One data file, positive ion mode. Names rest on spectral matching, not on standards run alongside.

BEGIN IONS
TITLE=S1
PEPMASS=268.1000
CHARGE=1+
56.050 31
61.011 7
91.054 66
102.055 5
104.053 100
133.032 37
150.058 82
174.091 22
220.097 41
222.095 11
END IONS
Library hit: CSCCC(NC(=O)Cc1ccccc1)C(=O)O; C13H17NO3S; [M+H]+. Retention 3.1 min.
Assigned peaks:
- 222.095 C12H16NOS+ (loss of CH2O2)
- 220.097 C12H14NO3+ (loss of CH4S)
- 174.091 C11H12NO+ (loss of C2H6O2S)
- 150.058 C5H12NO2S+ (loss of C8H6O)
- 133.032 C5H9O2S+ (loss of C8H9NO)
- 104.053 C4H10NS+ (loss of C9H8O3)
- 102.055 C4H8NO2+ (loss of C9H10OS)
- 91.054 C7H7+ benzyl/tropylium
- 61.011 C2H5S+
- 56.050 C3H6N+

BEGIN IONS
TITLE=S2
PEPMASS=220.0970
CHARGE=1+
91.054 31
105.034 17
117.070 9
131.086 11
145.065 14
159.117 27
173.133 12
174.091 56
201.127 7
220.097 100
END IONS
The ion is C12H14NO3+. May be an in-source fragment of S1. Retention 3.1 min.
Assigned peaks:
- 220.097 precursor
- 174.091 C11H12NO+ (loss of CH2O2)
- 145.065 C10H9O+ (loss of C2H5NO2)
- 131.086 C10H11+ (loss of C2H3NO3)
- 117.070 C9H9+ (loss of C3H5NO3)
- 105.034 C7H5O+ (loss of C5H9NO2)
- 91.054 C7H7+ (loss of C5H7NO3)

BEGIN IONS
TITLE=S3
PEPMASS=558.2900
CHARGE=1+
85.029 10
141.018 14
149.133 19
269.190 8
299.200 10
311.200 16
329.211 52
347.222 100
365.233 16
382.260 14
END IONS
C27H44NO11+; most likely C27H40O11 as [M+NH4]+. No structure assigned. Class: Steroids and steroid derivatives. Retention 3.2 min.
Assigned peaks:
- 382.260 C21H36NO5+ (loss of C6H8O6)
- 365.233 C21H33O5+ (loss of C6H11NO6)
- 347.222 C21H31O4+
- 329.211 C21H29O3+
- 299.200 C20H27O2+
- 269.190 C19H25O+
- 149.133 C11H17+
- 141.018 C6H5O4+
- 85.029 C4H5O2+
Chance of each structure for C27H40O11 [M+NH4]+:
- 0.30 CC12CCC(OC3OC(C(=O)O)C(O)C(O)C3O)CC1CCC1C2C(=O)CC2(C)C1CCC2(O)C(=O)CO
- 0.19 CC12CCC(O)CC1CCC1C2C(=O)CC2(C)C1CCC2(O)C(=O)COC1OC(C(=O)O)C(O)C(O)C1O
- 0.51 something else

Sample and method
Organism or sample type: Homo sapiens
Instrument: Q Exactive
Extract: methanol
Clinical group: healthy
Method: C18 positive ESI, Q Exactive
Material: urine
Project: Amerindians UrbanizationGradient
